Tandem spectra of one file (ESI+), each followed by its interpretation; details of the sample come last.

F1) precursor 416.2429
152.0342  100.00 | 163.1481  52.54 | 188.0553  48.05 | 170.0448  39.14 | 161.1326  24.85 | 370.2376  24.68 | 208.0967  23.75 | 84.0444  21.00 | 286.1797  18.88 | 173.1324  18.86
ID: Composition C24H34NO5+; not identified further. Retention 488 s.
Annotated peaks: 84.0444 C4H6NO+; 152.0342 C7H6NO3+; 163.1481 C12H19+; 170.0448 C7H8NO4+; 188.0553 C7H10NO5+; 208.0967 C11H14NO3+; 286.1797 C18H24NO2+ (loss of C6H10O3); 370.2376 C23H32NO3+ (loss of CH2O2)

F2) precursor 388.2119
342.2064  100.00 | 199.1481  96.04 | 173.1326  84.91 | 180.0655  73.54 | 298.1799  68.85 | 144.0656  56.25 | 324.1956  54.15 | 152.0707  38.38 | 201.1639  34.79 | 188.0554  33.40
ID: Composition C22H30NO5+; not identified further. Retention 458 s.
Annotated peaks: 144.0656 C6H10NO3+; 152.0707 C8H10NO2+; 180.0655 C9H10NO3+; 188.0554 C7H10NO5+; 199.1481 C15H19+ (loss of C7H11NO5); 201.1639 C15H21+ (loss of C7H9NO5); 298.1799 C19H24NO2+ (loss of C3H6O3); 324.1956 C21H26NO2+ (loss of CH2O2 + H2O); 342.2064 C21H28NO3+ (loss of CH2O2)

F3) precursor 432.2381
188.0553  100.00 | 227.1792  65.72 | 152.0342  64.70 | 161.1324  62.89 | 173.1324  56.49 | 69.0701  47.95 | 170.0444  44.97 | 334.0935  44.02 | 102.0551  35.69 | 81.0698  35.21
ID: Ion C24H34NO6+, likely [M+H]+ of C24H33NO6; structure open. Retention 481 s.
Annotated peaks: 69.0701 C5H9+; 81.0698 C6H9+; 102.0551 C4H8NO2+; 152.0342 C7H6NO3+; 170.0444 C7H8NO4+; 188.0553 C7H10NO5+; 227.1792 C17H23+

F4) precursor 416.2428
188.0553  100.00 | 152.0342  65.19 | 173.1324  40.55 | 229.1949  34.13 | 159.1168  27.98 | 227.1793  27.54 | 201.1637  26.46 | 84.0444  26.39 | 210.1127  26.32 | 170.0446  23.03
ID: Ion C24H34NO5+, likely [M+H]+ of C24H33NO5; structure open. Retention 463 s.
Annotated peaks: 84.0444 C4H6NO+; 152.0342 C7H6NO3+; 170.0446 C7H8NO4+; 188.0553 C7H10NO5+; 201.1637 C15H21+; 210.1127 C11H16NO3+; 227.1793 C17H23+ (loss of C7H11NO5); 229.1949 C17H25+ (loss of C7H9NO5)

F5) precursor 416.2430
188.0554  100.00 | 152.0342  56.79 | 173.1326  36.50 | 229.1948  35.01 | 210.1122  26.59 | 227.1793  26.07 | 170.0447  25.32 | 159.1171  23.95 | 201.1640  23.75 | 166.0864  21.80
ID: Ion C24H34NO5+, likely [M+H]+ of C24H33NO5; structure open. Retention 475 s.
Annotated peaks: 152.0342 C7H6NO3+; 166.0864 C9H12NO2+; 170.0447 C7H8NO4+; 188.0554 C7H10NO5+; 201.1640 C15H21+; 210.1122 C11H16NO3+; 227.1793 C17H23+ (loss of C7H11NO5); 229.1948 C17H25+ (loss of C7H9NO5)

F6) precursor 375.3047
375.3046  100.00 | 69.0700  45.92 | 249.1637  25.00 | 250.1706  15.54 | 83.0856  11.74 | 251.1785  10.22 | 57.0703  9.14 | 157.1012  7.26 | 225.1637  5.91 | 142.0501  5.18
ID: Composition C28H39+; not identified further. Retention 476 s.
Annotated peaks: 57.0703 C4H9+; 69.0700 C5H9+; 83.0856 C6H11+; 157.1012 C12H13+; 225.1637 C17H21+ (loss of C11H18); 249.1637 C19H21+ (loss of C9H18); 375.3046 C28H39+ (precursor)

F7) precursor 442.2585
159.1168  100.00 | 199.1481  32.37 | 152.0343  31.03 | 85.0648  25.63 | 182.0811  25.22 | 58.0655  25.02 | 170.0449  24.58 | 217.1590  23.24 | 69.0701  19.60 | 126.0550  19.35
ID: Ion formula probably C26H36NO5+. Retention 460 s.
Annotated peaks: 58.0655 C3H8N+; 69.0701 C5H9+; 85.0648 C5H9O+; 126.0550 C6H8NO2+; 152.0343 C7H6NO3+; 170.0449 C7H8NO4+; 182.0811 C9H12NO3+; 199.1481 C15H19+; 217.1590 C15H21O+

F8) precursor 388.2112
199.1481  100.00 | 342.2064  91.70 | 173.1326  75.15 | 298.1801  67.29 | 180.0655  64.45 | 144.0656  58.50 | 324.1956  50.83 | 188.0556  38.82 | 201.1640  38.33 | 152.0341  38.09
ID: Composition C22H30NO5+; not identified further. Retention 470 s.
Annotated peaks: 144.0656 C6H10NO3+; 152.0341 C7H6NO3+; 180.0655 C9H10NO3+; 188.0556 C7H10NO5+; 199.1481 C15H19+ (loss of C7H11NO5); 201.1640 C15H21+ (loss of C7H9NO5); 298.1801 C19H24NO2+ (loss of C3H6O3); 324.1956 C21H26NO2+ (loss of CH2O2 + H2O); 342.2064 C21H28NO3+ (loss of CH2O2)

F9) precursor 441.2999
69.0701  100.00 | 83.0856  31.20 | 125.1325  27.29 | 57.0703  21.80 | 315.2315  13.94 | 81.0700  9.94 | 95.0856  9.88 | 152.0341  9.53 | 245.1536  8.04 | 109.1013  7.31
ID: Composition C28H41O4+; not identified further. Retention 473 s.
Annotated peaks: 57.0703 C4H9+; 69.0701 C5H9+; 81.0700 C6H9+; 83.0856 C6H11+; 95.0856 C7H11+; 109.1013 C8H13+; 125.1325 C9H17+; 245.1536 C16H21O2+ (loss of C12H20O2); 315.2315 C21H31O2+ (loss of C7H10O2)

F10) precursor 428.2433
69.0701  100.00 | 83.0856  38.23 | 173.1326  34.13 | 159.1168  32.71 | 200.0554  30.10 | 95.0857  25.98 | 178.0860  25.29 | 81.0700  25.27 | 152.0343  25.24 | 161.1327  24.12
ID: Ion C25H34NO5+, likely [M+H]+ of C25H33NO5; structure open. Retention 481 s.
Annotated peaks: 69.0701 C5H9+; 81.0700 C6H9+; 83.0856 C6H11+; 95.0857 C7H11+; 152.0343 C7H6NO3+; 178.0860 C10H12NO2+; 200.0554 C8H10NO5+
Ranked candidates for C25H33NO5 [M+H]+: Pyrenosetin C, CC(=O)C=CC1C2C(C)=CC3CC(C)CCC3C2(C)C(=O)C12C(=O)C(CO)N(C)C2=O, p=0.06; Neopestalotin B, CC=CC1C(C)=CC2CC(COC(C)=O)CCC2C1(C)C(=O)C1=C(O)C(=CC)NC1=O, p=0.04; CC=CC=CC1C=CC2CC(C)CCC2C1(C)C(O)=C1C(=O)NC(CCC(=O)O)C1=O (in silico), p=0.03; something else, p=0.87

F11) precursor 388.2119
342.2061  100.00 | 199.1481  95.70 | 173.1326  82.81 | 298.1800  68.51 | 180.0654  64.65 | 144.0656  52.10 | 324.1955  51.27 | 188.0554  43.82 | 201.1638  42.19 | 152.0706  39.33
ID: Composition C22H30NO5+; not identified further. Retention 483 s.
Annotated peaks: 144.0656 C6H10NO3+; 152.0706 C8H10NO2+; 180.0654 C9H10NO3+; 188.0554 C7H10NO5+; 199.1481 C15H19+ (loss of C7H11NO5); 201.1638 C15H21+ (loss of C7H9NO5); 298.1800 C19H24NO2+ (loss of C3H6O3); 324.1955 C21H26NO2+ (loss of CH2O2 + H2O); 342.2061 C21H28NO3+ (loss of CH2O2)

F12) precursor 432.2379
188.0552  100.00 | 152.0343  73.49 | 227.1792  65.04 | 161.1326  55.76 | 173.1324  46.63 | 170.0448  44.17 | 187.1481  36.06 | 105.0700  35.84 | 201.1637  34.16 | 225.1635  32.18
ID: Ion C24H34NO6+, likely [M+H]+ of C24H33NO6; structure open. Retention 460 s.
Annotated peaks: 105.0700 C8H9+; 152.0343 C7H6NO3+; 170.0448 C7H8NO4+; 187.1481 C14H19+; 188.0552 C7H10NO5+; 201.1637 C15H21+; 225.1635 C17H21+; 227.1792 C17H23+

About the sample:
Listed for the study as a whole: Alternaria sp. CIGOM4, Penicillium echinulatum CONTIG4, Biatriospora sp. CIGOM2, Penicillium sp. CIGOM10
Instrument: Q Exactive Plus
This injection: material: fungal solid rice culture extract; extract: methanol-chloroform 1:1, defatted with hexane
Data set: SELECTED DEEP SEA SEDIMENT FUNGI CIGOM 20211012
Tags: marine fungi, deep-sea sediments, metabolomics
